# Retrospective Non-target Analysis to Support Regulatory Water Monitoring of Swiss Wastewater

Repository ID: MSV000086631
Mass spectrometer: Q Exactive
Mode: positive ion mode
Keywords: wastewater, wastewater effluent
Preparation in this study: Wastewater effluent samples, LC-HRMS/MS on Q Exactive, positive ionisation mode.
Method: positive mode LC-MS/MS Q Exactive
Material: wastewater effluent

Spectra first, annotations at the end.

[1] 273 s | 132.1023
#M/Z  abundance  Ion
100.0760  100  C5H10NO+ loss of CH4O
104.0196  69
132.1022  52  C6H14NO2+ precursor
86.0966  35  C5H12N+ loss of CH2O2
86.0088  25
114.0917  21  C6H12NO+ loss of H2O
122.0302  20
90.0553  16  C3H8NO2+ loss of C3H6
114.0041  10
88.0759  10  C4H10NO+ loss of C2H4O
72.0446  10  C3H6NO+ loss of C3H8O
62.0604  9  C2H8NO+ loss of C4H6O
114.0556  9
115.0759  9  C6H11O2+ loss of NH3
86.0603  8  C4H8NO+ loss of C2H6O
70.0654  8  C4H8N+ loss of C2H6O2
105.0035  7
118.0357  7
87.9593  7
86.9560  6
86.9640  6
115.0949  5
[2] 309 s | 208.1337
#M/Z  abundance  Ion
149.0601  100  C9H9O2+ loss of C3H9N
208.1340  60  C12H18NO2+ precursor
164.0054  19
162.0923  16  C10H12NO+ loss of C2H6O
151.0757  16  C9H11O2+ loss of C3H7N
58.0655  9  C3H8N+
147.0435  8
124.0395  8  C6H6NO2+ loss of C6H12
121.0654  7  C8H9O+ loss of C4H9NO
70.0644  6  C4H8N+
137.9722  6
101.8783  6
[3] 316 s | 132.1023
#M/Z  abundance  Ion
100.0760  100  C5H10NO+ loss of CH4O
132.1023  49  C6H14NO2+ precursor
86.0967  39  C5H12N+ loss of CH2O2
104.0196  22
90.0552  19  C3H8NO2+ loss of C3H6
114.0917  14  C6H12NO+ loss of H2O
88.0759  10  C4H10NO+ loss of C2H4O
72.0444  9  C3H6NO+ loss of C3H8O
62.0602  9  C2H8NO+ loss of C4H6O
114.0552  8
70.0653  7  C4H8N+ loss of C2H6O2
105.0034  6
86.0602  6  C4H8NO+ loss of C2H6O
86.0089  6
87.9595  6
115.0754  5  C6H11O2+ loss of NH3
122.0300  5
115.0949  4
[4] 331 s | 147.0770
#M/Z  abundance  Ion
115.0506  100  C4H7N2O2+ loss of CH4O
147.0776  60  C5H11N2O3+ precursor
88.0397  56  C3H6NO2+ loss of C2H5NO
84.9611  37
88.9527  26
85.9587  24
56.9651  21
87.0553  17  C3H7N2O+ loss of C2H4O2
119.0373  15
133.0157  13
84.0811  13
105.0206  8
101.0596  8
72.0445  8  C3H6NO+ loss of C2H5NO2
130.0511  7  C5H8NO3+ loss of NH3
130.0869  7
129.9491  7
119.0857  6
70.0655  6  C4H8N+ loss of CH3NO3
[5] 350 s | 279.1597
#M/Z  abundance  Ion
149.0238  100  C8H5O3+
150.0271  99
57.0702  11  C4H9+
58.0655  10
58.0735  6
[6] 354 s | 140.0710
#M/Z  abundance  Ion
96.0810  100  C6H10N+ loss of CO2
72.0811  73
124.0397  58  C6H6NO2+ loss of CH4
125.0599  55
128.0195  54
70.0652  43  C4H8N+ loss of C3H2O2
124.0760  32
97.0651  31  C6H9O+ loss of HNCO
56.0498  29  C3H6N+ loss of C4H4O2
58.0654  27  C3H8N+ loss of C4H2O2
82.0651  26  C5H8N+ loss of C2H2O2
124.1125  23
68.0496  20  C4H6N+ loss of C3H4O2
100.0759  16
124.0867  16
60.0447  15  C2H6NO+ loss of C5H4O
105.0036  15
100.0244  12
96.0444  12  C5H6NO+ loss of C2H4O
84.0805  12  C5H10N+ loss of C2O2
114.1028  11
114.0918  11
[7] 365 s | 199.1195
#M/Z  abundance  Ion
100.0760  100  C5H10NO+ loss of C3H5N3O
74.0966  47  C4H12N+
113.0712  34  C5H9N2O+ loss of C3H6N2O
171.0880  24  C6H11N4O2+ loss of C2H4
98.0603  18  C5H8NO+
199.1234  14
139.0733  13
69.0701  12  C5H9+
153.1024  10
181.0988  9
83.0858  6  C6H11+
156.0640  6
111.1176  6
96.0447  5  C5H6NO+
55.0546  5  C4H7+
93.0701  5
127.0732  4
138.0917  4
[8] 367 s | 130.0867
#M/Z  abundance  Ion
100.0760  100  C5H10NO+ loss of CH2O
86.0967  53  C5H12N+ loss of CO2
114.0917  17
90.0549  12  C3H8NO2+ loss of C3H4
104.0197  9
88.0759  8  C4H10NO+ loss of C2H2O
70.0653  8  C4H8N+ loss of C2H4O2
62.0603  8  C2H8NO+ loss of C4H4O
72.0446  7  C3H6NO+ loss of C3H6O
115.0757  6
87.9593  6
86.0603  5  C4H8NO+ loss of C2H4O
[9] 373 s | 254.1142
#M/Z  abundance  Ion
198.0880  100  C8H12N3O3+ loss of C3H4O
237.0991  38
236.1053  23
224.1037  21  C10H14N3O3+ loss of CH2O
194.0932  18  C9H12N3O2+ loss of C2H4O2
223.0835  12
164.0827  7  C8H10N3O+ loss of C3H6O3
208.0983  5
218.0932  5  C11H12N3O2+ loss of 2 H2O
178.0981  5  C9H12N3O+ loss of C2H4O3
212.1039  5  C9H14N3O3+ loss of C2H2O
104.1073  4
[10] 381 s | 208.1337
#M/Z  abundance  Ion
91.0545  100  C7H7+
208.1336  31  C12H18NO2+ precursor
116.0709  17  C5H10NO2+ loss of C7H8
136.0510  17
58.0655  14  C3H8N+
149.0599  8  C9H9O2+ loss of C3H9N
190.0596  6
[11] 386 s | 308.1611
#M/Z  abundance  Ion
276.1347  100  C14H18N3O3+ loss of CH4O
274.1555  21
308.1614  21  C15H22N3O4+ precursor
291.1579  11  C15H21N3O3+•
219.0991  9
154.0501  8  C7H8NO3+
124.0758  7  C7H10NO+
138.0553  6  C7H8NO2+
290.1501  6  C15H20N3O3+ loss of H2O
205.0982  6  C11H13N2O2+
247.1442  5  C14H19N2O2+ loss of CH3NO2
140.1081  5  C8H14NO+
177.1031  4  C10H13N2O+
192.1132  4  C10H14N3O+
[12] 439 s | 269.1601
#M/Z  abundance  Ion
101.0600  100  C5H9O2+
57.0339  49  C3H5O+
89.0599  17  C4H9O2+
59.0495  11  C3H7O+
145.0863  9  C7H13O3+
163.0970  7  C7H15O4+

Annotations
1 (132.1023): C6H14NO2+; most likely C6H13NO2 as [M+H]+. No structure assigned.
2 (208.1337): Ion formula C12H18NO2+; adduct and structure open.
3 (132.1023): C6H14NO2+; most likely C6H13NO2 as [M+H]+. No structure assigned.
Structure candidates for C6H13NO2 [M+H]+, most likely first: 0.13 Leucine, CC(C)CC(N)C(=O)O; 0.05 NAE 4:0, CCCC(=O)NCCO; 0.03 N-(2-hydroxyethyl)-2-methylpropanamide, CC(C)C(=O)NCCO; 0.79 other
4 (147.0770): C5H11N2O3+; most likely C5H10N2O3 as [M+H]+. No structure assigned.
5 (279.1597): C16H23O4+; most likely C16H22O4 as [M+H]+. No structure assigned. Class: Benzene and substituted derivatives.
Structure candidates for C16H22O4 [M+H]+, most likely first: 0.30 Dibutyl phthalate, CCCCOC(=O)c1ccccc1C(=O)OCCCC; 0.08 Diisobutyl phthalate, CC(C)COC(=O)c1ccccc1C(=O)OCC(C)C; 0.62 other
6 (140.0710): Ion formula C7H10NO2+; adduct and structure open.
7 (199.1195): Ion formula C8H15N4O2+; adduct and structure open.
8 (130.0867): C6H12NO2+; most likely C6H11NO2 as [M+H]+. No structure assigned.
9 (254.1142): Ion formula C11H16N3O4+; adduct and structure open.
10 (208.1337): Ion formula C12H18NO2+; adduct and structure open.
11 (308.1611): Ion C15H22N3O4+; neutral C15H21N3O4, RDBE 7; structure open.
12 (269.1601): C11H25O7+; most likely C11H24O7 as [M+H]+. No structure assigned.
Structure candidates for C11H24O7 [M+H]+, most likely first: 0.21 1,3-bis[2-(2-hydroxyethoxy)ethoxy]propan-2-ol, OCCOCCOCC(O)COCCOCCO; 0.09 2-[2-[2,3-bis(2-hydroxyethoxy)propoxy]ethoxy]ethanol, OCCOCCOCC(COCCO)OCCO; 0.07 2-[2-[1,3-bis(2-hydroxyethoxy)propan-2-yloxy]ethoxy]ethanol, OCCOCCOC(COCCO)COCCO; 0.03 OCCOCCOCC(CO)OCCOCCO (in silico); 0.60 other
